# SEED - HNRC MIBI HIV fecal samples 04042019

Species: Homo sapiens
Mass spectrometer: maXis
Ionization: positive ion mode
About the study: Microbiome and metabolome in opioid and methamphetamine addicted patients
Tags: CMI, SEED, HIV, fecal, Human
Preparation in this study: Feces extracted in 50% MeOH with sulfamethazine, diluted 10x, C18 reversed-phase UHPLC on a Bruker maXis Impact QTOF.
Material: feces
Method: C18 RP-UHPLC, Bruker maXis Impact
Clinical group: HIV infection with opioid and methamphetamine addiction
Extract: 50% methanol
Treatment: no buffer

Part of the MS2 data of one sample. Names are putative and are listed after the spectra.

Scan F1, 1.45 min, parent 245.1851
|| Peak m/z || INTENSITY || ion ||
|| 86.0956 || 100 || C5H12N+ ||
|| 214.0861 || 29 ||  ||
|| 229.1067 || 22 ||  ||
|| 84.0797 || 19 || C5H10N+ ||
|| 215.0881 || 8 ||  ||
|| 130.0835 || 8 ||  ||
|| 69.0697 || 8 || C5H9+ ||
|| 186.0900 || 8 ||  ||
|| 129.0698 || 7 || C10H9+ ||
|| 110.0716 || 6 ||  ||
|| 230.1158 || 6 ||  ||
|| 149.1067 || 6 || C9H13N2+ (loss of C3H12O3) ||
|| 117.0581 || 5 ||  ||
|| 156.0786 || 5 ||  ||
|| 159.0941 || 4 ||  ||
Scan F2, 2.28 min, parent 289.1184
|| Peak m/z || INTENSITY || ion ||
|| 170.0957 || 100 || C12H12N+ ||
|| 198.0937 || 19 ||  ||
|| 216.1005 || 18 || C13H14NO2+ (loss of C2H3NO2) ||
|| 182.0959 || 17 || C13H12N+ ||
|| 210.0909 || 16 || C14H12NO+ (loss of CH5NO3) ||
|| 180.0805 || 15 ||  ||
|| 171.0986 || 14 ||  ||
|| 156.0805 || 14 || C11H10N+ ||
|| 168.0790 || 13 || C12H10N+ ||
|| 226.0851 || 12 || C14H12NO2+ (loss of CH5NO2) ||
|| 86.0967 || 11 || C5H12N+ ||
|| 212.0710 || 11 ||  ||
|| 170.0654 || 10 ||  ||
|| 72.0785 || 10 ||  ||
|| 130.0643 || 9 || C9H8N+ ||
|| 169.0804 || 9 ||  ||
|| 146.0581 || 8 || C9H8NO+ ||
|| 272.0916 || 8 ||  ||
|| 167.0710 || 7 ||  ||
|| 129.1030 || 7 ||  ||
|| 184.0773 || 7 ||  ||
|| 217.1068 || 6 ||  ||
|| 120.0797 || 6 || C8H10N+ ||
|| 132.0807 || 6 || C9H10N+ ||
|| 227.0869 || 5 ||  ||
|| 225.1060 || 5 ||  ||
|| 254.0762 || 5 ||  ||
|| 186.0902 || 5 || C12H12NO+ ||
Scan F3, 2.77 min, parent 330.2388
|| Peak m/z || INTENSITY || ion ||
|| 171.1481 || 100 || C9H19N2O+ ||
|| 72.0798 || 79 || C4H10N+ ||
|| 173.1271 || 65 || C8H17N2O2+ ||
|| 86.0961 || 58 || C5H12N+ ||
|| 120.0777 || 26 ||  ||
|| 130.0655 || 21 ||  ||
|| 199.1433 || 20 || C10H19N2O2+ ||
|| 231.1699 || 18 ||  ||
|| 116.0702 || 11 || C5H10NO2+ ||
|| 159.0924 || 11 ||  ||
|| 110.0716 || 10 ||  ||
|| 328.1305 || 9 ||  ||
|| 129.1040 || 9 ||  ||
|| 156.0809 || 9 ||  ||
|| 185.1630 || 9 || C10H21N2O+ ||
|| 201.1219 || 8 || C9H17N2O3+ ||
|| 132.1020 || 8 ||  ||
|| 84.0826 || 8 ||  ||
|| 223.0755 || 8 ||  ||
|| 238.0838 || 8 ||  ||
|| 230.0955 || 7 ||  ||
|| 197.1024 || 7 ||  ||
|| 109.0416 || 7 ||  ||
|| 255.1206 || 7 ||  ||
|| 268.1033 || 7 ||  ||
|| 172.1498 || 6 ||  ||
|| 141.1023 || 6 ||  ||
|| 214.0881 || 6 ||  ||
Scan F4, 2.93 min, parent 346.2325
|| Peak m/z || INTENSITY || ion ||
|| 187.1425 || 100 || C9H19N2O2+ ||
|| 86.0950 || 30 || C5H12N+ ||
|| 120.0790 || 20 || C8H10N+ ||
|| 101.0701 || 13 || C4H9N2O+ ||
|| 142.1214 || 13 || C8H16NO+ ||
|| 143.1174 || 10 || C7H15N2O+ ||
|| 129.1005 || 10 || C6H13N2O+ ||
|| 245.1848 || 9 || C12H25N2O3+ ||
|| 188.1458 || 8 ||  ||
|| 290.1000 || 7 ||  ||
|| 344.1696 || 7 ||  ||
|| 84.0798 || 7 || C5H10N+ ||
|| 74.0601 || 6 || C3H8NO+ ||
|| 147.0599 || 5 ||  ||
|| 146.0589 || 5 || C9H8NO+ ||
|| 126.0881 || 5 ||  ||
|| 130.0650 || 5 || C9H8N+ ||
|| 267.0648 || 4 ||  ||
|| 287.1033 || 4 ||  ||
|| 121.0844 || 4 ||  ||
|| 202.0914 || 4 ||  ||
|| 130.0846 || 4 ||  ||
|| 96.0431 || 4 ||  ||
|| 319.1239 || 4 ||  ||
|| 301.1155 || 4 ||  ||
|| 189.1040 || 4 ||  ||
|| 97.0455 || 3 ||  ||
|| 132.0815 || 3 ||  ||
Scan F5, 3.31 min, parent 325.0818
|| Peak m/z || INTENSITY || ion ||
|| 279.0758 || 100 || C16H11N2O3+ (loss of CH2O2) ||
|| 222.0782 || 17 || C14H10N2O+• ||
|| 251.0815 || 12 ||  ||
|| 280.0785 || 11 ||  ||
|| 297.0846 || 10 || C16H13N2O4+ (loss of CO) ||
|| 223.0835 || 7 ||  ||
|| 307.0715 || 5 ||  ||
|| 325.0803 || 4 || C17H13N2O5+ (precursor) ||
|| 196.0723 || 4 ||  ||
|| 250.0730 || 4 ||  ||
|| 233.0692 || 4 || C15H9N2O+ (loss of C2H4O4) ||
|| 221.0710 || 4 ||  ||
|| 224.0681 || 4 ||  ||
|| 281.0805 || 3 ||  ||
Scan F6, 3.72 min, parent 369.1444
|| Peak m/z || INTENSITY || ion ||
|| 188.0701 || 100 || C11H10NO2+ ||
|| 159.0907 || 51 || C10H11N2+ ||
|| 123.0419 || 35 ||  ||
|| 146.0595 || 35 || C9H8NO+ ||
|| 180.0661 || 16 || C12H8N2+• ||
|| 189.0719 || 14 ||  ||
|| 118.0639 || 13 || C8H8N+ ||
|| 130.0646 || 13 || C9H8N+ ||
|| 132.0787 || 11 ||  ||
|| 126.0897 || 7 || C7H12NO+ ||
|| 144.0782 || 7 ||  ||
|| 367.2124 || 6 ||  ||
|| 142.0682 || 6 ||  ||
|| 253.0677 || 5 ||  ||
|| 212.0930 || 5 ||  ||
|| 170.0603 || 5 ||  ||
|| 367.1712 || 5 ||  ||
|| 86.0952 || 4 || C5H12N+ ||
|| 158.0811 || 4 ||  ||
|| 268.0860 || 4 ||  ||
|| 147.0646 || 4 ||  ||
|| 352.1280 || 4 ||  ||
|| 196.0987 || 4 ||  ||
|| 237.0988 || 4 ||  ||
|| 83.0875 || 4 ||  ||
|| 166.0857 || 4 ||  ||
|| 322.1411 || 4 ||  ||
Scan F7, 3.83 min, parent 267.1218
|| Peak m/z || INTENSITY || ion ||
|| 165.0528 || 100 || C9H9O3+ ||
|| 203.1056 || 24 || C13H15O2+ (loss of CH2O2 + H2O) ||
|| 225.1026 || 24 ||  ||
|| 207.1002 || 16 || C12H15O3+ (loss of C2H4O2) ||
|| 189.0894 || 16 || C12H13O2+ (loss of C2H6O3) ||
|| 149.0957 || 13 || C10H13O+ ||
|| 147.0422 || 12 || C9H7O2+ ||
|| 153.0567 || 10 ||  ||
|| 166.0566 || 9 ||  ||
|| 175.1118 || 8 ||  ||
|| 91.0536 || 7 || C7H7+ ||
|| 175.0740 || 7 || C11H11O2+ (loss of C3H8O3) ||
|| 151.0371 || 7 || C8H7O3+ ||
|| 123.0437 || 7 || C7H7O2+ ||
|| 105.0695 || 6 || C8H9+ ||
|| 208.1020 || 5 ||  ||
|| 147.0789 || 5 || C10H11O+ ||
|| 169.0776 || 5 ||  ||
|| 119.0839 || 5 || C9H11+ ||
|| 119.0558 || 5 ||  ||
|| 221.1138 || 4 ||  ||
|| 121.0663 || 4 ||  ||
|| 133.0992 || 4 ||  ||
|| 163.1111 || 4 || C11H15O+ ||
|| 185.0988 || 4 ||  ||
|| 161.0688 || 4 ||  ||
|| 131.0836 || 4 ||  ||
|| 157.0987 || 4 ||  ||
Scan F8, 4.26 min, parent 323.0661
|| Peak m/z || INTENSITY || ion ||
|| 205.0743 || 100 || C14H9N2+ ||
|| 277.0592 || 85 || C16H9N2O3+ (loss of CH2O2) ||
|| 295.0703 || 50 || C16H11N2O4+ (loss of CO) ||
|| 221.0709 || 32 ||  ||
|| 249.0636 || 28 || C15H9N2O2+ (loss of C2H2O3) ||
|| 206.0778 || 22 ||  ||
|| 233.0699 || 18 || C15H9N2O+ (loss of C2H2O4) ||
|| 232.0642 || 16 ||  ||
|| 305.0544 || 14 || C17H9N2O4+ (loss of H2O) ||
|| 278.0666 || 12 || C16H10N2O3+• ||
|| 296.0720 || 9 ||  ||
|| 178.0659 || 9 ||  ||
|| 220.0588 || 8 ||  ||
|| 122.0592 || 7 ||  ||
|| 231.0573 || 6 ||  ||
|| 203.0566 || 6 ||  ||
|| 108.0435 || 6 ||  ||
|| 250.0703 || 5 ||  ||
Scan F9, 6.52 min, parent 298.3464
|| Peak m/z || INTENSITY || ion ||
|| 298.3462 || 100 || C20H44N+ (precursor) ||
|| 158.1887 || 17 || C10H24N+ ||
|| 186.2198 || 12 || C12H28N+ ||
|| 187.2265 || 3 ||  ||
|| 156.1724 || 2 ||  ||
|| 159.1938 || 1 ||  ||
|| 71.0837 || 1 ||  ||
Scan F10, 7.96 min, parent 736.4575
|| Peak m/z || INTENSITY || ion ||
|| 308.0905 || 100 ||  ||
|| 179.0476 || 65 ||  ||
|| 165.0900 || 52 || C10H13O2+ ||
|| 233.0578 || 23 ||  ||
|| 162.0208 || 21 || C5H8NO3S+ ||
|| 309.0923 || 14 ||  ||
|| 180.0495 || 6 ||  ||
|| 166.0936 || 5 ||  ||
|| 310.0870 || 5 || C18H16NO2S+ ||
|| 181.0440 || 3 ||  ||
Scan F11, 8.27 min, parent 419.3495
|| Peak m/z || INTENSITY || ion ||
|| 137.0586 || 100 || C8H9O2+ ||
|| 177.0900 || 93 || C11H13O2+ ||
|| 191.1060 || 34 || C12H15O2+ ||
|| 163.0747 || 20 || C10H11O2+ ||
|| 138.0635 || 14 ||  ||
|| 178.0918 || 11 ||  ||
|| 192.1085 || 7 ||  ||
|| 151.0759 || 7 ||  ||
|| 149.0925 || 5 ||  ||
|| 109.0651 || 4 ||  ||
|| 164.0762 || 4 ||  ||
|| 135.0810 || 3 ||  ||
|| 417.3278 || 3 ||  ||
Scan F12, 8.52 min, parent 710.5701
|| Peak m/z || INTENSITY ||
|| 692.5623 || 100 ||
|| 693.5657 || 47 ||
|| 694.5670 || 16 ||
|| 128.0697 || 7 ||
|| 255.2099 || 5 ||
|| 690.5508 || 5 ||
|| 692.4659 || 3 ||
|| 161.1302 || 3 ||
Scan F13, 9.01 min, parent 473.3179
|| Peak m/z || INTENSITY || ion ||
|| 361.1911 || 100 || C21H30O3P+ ||
|| 305.1290 || 59 || C17H22O3P+ ||
|| 362.1972 || 23 ||  ||
|| 249.0667 || 20 ||  ||
|| 417.2552 || 11 ||  ||
|| 306.1321 || 6 ||  ||
|| 418.2600 || 5 ||  ||
|| 250.0732 || 4 ||  ||
|| 473.3158 || 4 || C29H46O3P+ (precursor) ||
|| 471.3419 || 3 ||  ||
|| 307.1135 || 3 ||  ||
|| 457.3948 || 3 ||  ||
Scan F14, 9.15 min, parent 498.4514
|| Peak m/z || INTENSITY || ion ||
|| 208.2045 || 100 || C14H26N+ ||
|| 196.2044 || 20 || C13H26N+ ||
|| 226.2144 || 15 || C14H28NO+ ||
|| 209.2061 || 13 ||  ||
|| 445.3312 || 5 ||  ||
Scan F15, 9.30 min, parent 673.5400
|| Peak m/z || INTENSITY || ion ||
|| 355.2621 || 100 || C24H35O2+ ||
|| 309.2566 || 41 || C23H33+ ||
|| 337.2511 || 31 || C24H33O+ ||
|| 356.2665 || 29 ||  ||
|| 357.2772 || 14 || C24H37O2+ ||
|| 245.1516 || 13 || C16H21O2+ ||
|| 310.2605 || 10 ||  ||
|| 338.2558 || 9 ||  ||
|| 215.1785 || 7 || C16H23+ ||
|| 373.2717 || 7 || C24H37O3+ ||
|| 149.1309 || 6 ||  ||
|| 319.2434 || 6 ||  ||
|| 145.0996 || 6 || C11H13+ ||
|| 227.1402 || 5 || C16H19O+ ||
|| 135.1151 || 5 ||  ||
|| 358.2798 || 4 ||  ||
|| 125.0950 || 4 ||  ||
|| 279.2313 || 4 || C18H31O2+ ||
|| 246.1567 || 4 ||  ||
|| 374.2775 || 4 ||  ||
|| 161.1309 || 3 || C12H17+ ||
|| 199.1482 || 3 ||  ||
|| 247.1677 || 3 || C16H23O2+ ||
|| 653.5704 || 3 ||  ||
|| 189.1602 || 3 ||  ||
|| 163.1459 || 3 || C12H19+ ||
|| 652.5646 || 3 ||  ||
Scan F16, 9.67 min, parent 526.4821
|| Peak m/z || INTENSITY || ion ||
|| 236.2362 || 100 || C16H30N+ ||
|| 224.2365 || 21 || C15H30N+ ||
|| 237.2412 || 16 ||  ||
|| 254.2465 || 16 || C16H32NO+ ||
|| 225.2382 || 5 ||  ||
|| 142.9344 || 4 ||  ||
|| 135.1160 || 3 ||  ||
|| 524.5175 || 3 ||  ||
Scan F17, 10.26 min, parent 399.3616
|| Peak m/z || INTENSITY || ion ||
|| 109.0639 || 100 || C7H9O+ ||
|| 97.0640 || 68 || C6H9O+ ||
|| 399.3601 || 48 || C28H47O+ (precursor) ||
|| 123.0787 || 15 || C8H11O+ ||
|| 163.1106 || 13 || C11H15O+ ||
|| 95.0854 || 11 || C7H11+ ||
|| 381.3489 || 10 || C28H45+ (loss of H2O) ||
|| 133.0998 || 9 || C10H13+ ||
|| 121.0994 || 9 || C9H13+ ||
|| 145.0994 || 8 || C11H13+ ||
|| 163.1448 || 8 ||  ||
|| 171.1139 || 8 ||  ||
|| 149.1307 || 7 || C11H17+ ||
|| 109.0994 || 7 || C8H13+ ||
|| 175.1453 || 7 ||  ||
|| 147.1178 || 7 ||  ||
|| 231.1784 || 7 ||  ||
|| 191.1436 || 7 ||  ||
|| 134.1028 || 6 ||  ||
|| 313.2869 || 6 || C23H37+ (loss of C5H10O) ||
|| 217.1927 || 6 || C16H25+ ||
|| 205.1916 || 5 ||  ||
|| 135.1126 || 5 ||  ||
|| 110.0641 || 5 ||  ||
|| 173.1348 || 5 ||  ||
Scan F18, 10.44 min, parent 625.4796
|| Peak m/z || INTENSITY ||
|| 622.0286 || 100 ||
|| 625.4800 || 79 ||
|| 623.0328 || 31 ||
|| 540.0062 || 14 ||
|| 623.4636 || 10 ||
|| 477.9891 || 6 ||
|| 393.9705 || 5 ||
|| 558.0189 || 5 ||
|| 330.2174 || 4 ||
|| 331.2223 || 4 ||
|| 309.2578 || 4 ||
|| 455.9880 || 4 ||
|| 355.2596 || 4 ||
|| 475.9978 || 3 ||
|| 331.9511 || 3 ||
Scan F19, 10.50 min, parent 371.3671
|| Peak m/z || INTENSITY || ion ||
|| 95.0842 || 100 || C7H11+ ||
|| 149.1314 || 81 || C11H17+ ||
|| 135.1152 || 77 || C10H15+ ||
|| 109.1001 || 73 || C8H13+ ||
|| 81.0692 || 54 || C6H9+ ||
|| 121.1006 || 47 || C9H13+ ||
|| 163.1488 || 42 ||  ||
|| 107.0855 || 31 || C8H11+ ||
|| 123.1153 || 29 || C9H15+ ||
|| 177.1629 || 27 || C13H21+ ||
|| 137.1322 || 25 || C10H17+ ||
|| 203.1803 || 22 ||  ||
|| 83.0842 || 21 || C6H11+ ||
|| 93.0684 || 19 || C7H9+ ||
|| 371.3702 || 19 ||  ||
|| 179.1799 || 16 ||  ||
|| 191.1770 || 15 || C14H23+ ||
|| 151.1474 || 15 || C11H19+ ||
|| 161.1306 || 14 || C12H17+ ||
|| 136.1196 || 12 ||  ||
|| 69.0685 || 11 || C5H9+ ||
|| 261.2564 || 11 || C19H33+ ||
|| 175.1473 || 10 || C13H19+ ||
|| 247.2440 || 10 ||  ||
|| 275.2702 || 10 || C20H35+ (loss of C7H12) ||
|| 122.1031 || 10 ||  ||
|| 189.1648 || 10 ||  ||
|| 67.0523 || 9 ||  ||

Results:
F1 (245.1851): Likely formula C12H24N2O3 ([M+H]+, ion C12H25N2O3+). Likely class: Carboxylic acids and derivatives.
F2 (289.1184): Likely formula C15H16N2O4 ([M+H]+, ion C15H17N2O4+). Estimated probability 0.96.
Possible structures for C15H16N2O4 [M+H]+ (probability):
- O=C(O)CCC1NC(C(=O)O)Cc2c1[nH]c1ccccc21, p=0.49
- O=C(O)CCC1(C(=O)O)NCCc2c1[nH]c1ccccc21, p=0.09
- none of these, p=0.42
F3 (330.2388): Likely formula C16H31N3O4 ([M+H]+, ion C16H32N3O4+). Estimated probability 0.96.
Possible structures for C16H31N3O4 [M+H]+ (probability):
- Val-Val-Ile, CCC(C)C(NC(=O)C(NC(=O)C(N)C(C)C)C(C)C)C(=O)O, p=0.30
- Val-Val-Leu, CC(C)CC(NC(=O)C(NC(=O)C(N)C(C)C)C(C)C)C(=O)O, p=0.09
- none of these, p=0.61
F4 (346.2325): Likely formula C16H31N3O5 ([M+H]+, ion C16H32N3O5+). Likely class: Polypeptides. Estimated probability 0.92.
Possible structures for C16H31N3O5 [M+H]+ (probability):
- Thr-Ile-Leu, CCC(C)C(NC(=O)C(N)C(C)O)C(=O)NC(CC(C)C)C(=O)O, p=0.10
- Thr-Ile-Ile, CCC(C)C(NC(=O)C(NC(=O)C(N)C(C)O)C(C)CC)C(=O)O, p=0.08
- Thr-Leu-Ile, CCC(C)C(NC(=O)C(CC(C)C)NC(=O)C(N)C(C)O)C(=O)O, p=0.05
- Thr-Leu-Leu, CC(C)CC(NC(=O)C(CC(C)C)NC(=O)C(N)C(C)O)C(=O)O, p=0.04
- none of these, p=0.73
F5 (325.0818): Likely formula C17H12N2O5 ([M+H]+, ion C17H13N2O5+). Estimated probability 0.96.
Possible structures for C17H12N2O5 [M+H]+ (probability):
- O=C(O)c1cc2c([nH]c3ccc(O)cc32)c(-c2ccc(CO)o2)n1 (in silico), p=0.12
- none of these, p=0.88
F6 (369.1444): Likely formula C20H20N2O5 ([M+H]+, ion C20H21N2O5+). Likely class: Carboxylic acids and derivatives. Estimated probability 0.95.
Possible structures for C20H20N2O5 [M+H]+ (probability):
- O=C(CCc1ccc(O)c(O)c1)NC(Cc1c[nH]c2ccccc12)C(=O)O (in silico), p=0.20
- none of these, p=0.80
F7 (267.1218): Composition C14H19O5+; not identified further. Estimated probability 0.98.
F8 (323.0661): Likely formula C17H10N2O5 ([M+H]+, ion C17H11N2O5+).
Possible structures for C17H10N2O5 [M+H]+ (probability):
- O=C(O)c1cc2c([nH]c3ccccc32)c(-c2ccc(C(=O)O)o2)n1 (in silico), p=0.11
- O=C(O)c1cc2[nH]c3ccccc3c2c(-c2ccc(C(=O)O)o2)n1, p=0.04
- none of these, p=0.85
F9 (298.3464): Composition C20H44N+; not identified further. Likely class: Organonitrogen compounds. Estimated probability 1.00.
F10 (736.4575): Composition C39H66N3O8S+; not identified further. Estimated probability 0.90.
F11 (419.3495): Likely formula C27H46O3 ([M+H]+, ion C27H47O3+). Likely class: Prenol lipids.
Possible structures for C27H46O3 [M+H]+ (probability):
- Cc1cc(O)cc2c1OC(C)(CCCC(C)CCCC(C)CCCC(C)CO)CC2, p=0.49
- none of these, p=0.51
F12 (710.5701): Unknown.
F13 (473.3179): Likely formula C29H45O3P ([M+H]+, ion C29H46O3P+). Likely class: Benzene and substituted derivatives.
Possible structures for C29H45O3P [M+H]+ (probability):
- CC(C)(C)c1ccc(OP(C)(=O)Oc2ccc(C(C)(C)C)cc2C(C)(C)C)c(C(C)(C)C)c1, p=0.25
- bis(2,4-ditert-butylphenyl) methyl phosphite, COP(Oc1ccc(C(C)(C)C)cc1C(C)(C)C)Oc1ccc(C(C)(C)C)cc1C(C)(C)C, p=0.14
- Cc1cc(C(C)(C)C)c(OP(O)Oc2ccc(C(C)(C)C)cc2C(C)(C)C)c(C(C)(C)C)c1, p=0.11
- none of these, p=0.50
F14 (498.4514): Composition C30H60NO4+; not identified further. Estimated probability 0.99.
F15 (673.5400): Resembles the [M+H]+ spectrum of *OC1CCC2(C)C(C1)CC(O)C1C2CC(O)C2(C)C(C(C)CCC(=O)O)CCC12 with * = one 12:1 acyl chain (m/z 589.4463); the precursor differs by +C6H12. That gives C42H72O6 ([M+H]+). The link is tentative.
F16 (526.4821): Composition C32H64NO4+; not identified further. Estimated probability 1.00.
F17 (399.3616): Likely formula C28H46O ([M+H]+, ion C28H47O+). Likely class: Steroids and steroid derivatives.
Possible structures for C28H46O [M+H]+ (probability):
- campest-4-en-3-one, CC(C)C(C)CCC(C)C1CCC2C3CCC4=CC(=O)CCC4(C)C3CCC12C, p=0.48
- CCC(C)CCCC(C)C1CCC2C3CCC4=CC(=O)CCC4(C)C3CCC12C, p=0.10
- CCC(CCCC1CCC2C3CCC4=CC(=O)CCC4(C)C3CCC12C)C(C)C, p=0.04
- CC(C)CCCC(C)C1CCC2C3C(C)CC4=CC(=O)CCC4(C)C3CCC12C, p=0.04
- CC(C)CCCC(C)C1CCC2C3CC(C)C4=CC(=O)CCC4(C)C3CCC12C, p=0.04
- none of these, p=0.30
F18 (625.4796): No confident match or formula.
F19 (371.3671): Composition C27H47+; not identified further. Likely class: Steroids and steroid derivatives. Estimated probability 1.00.
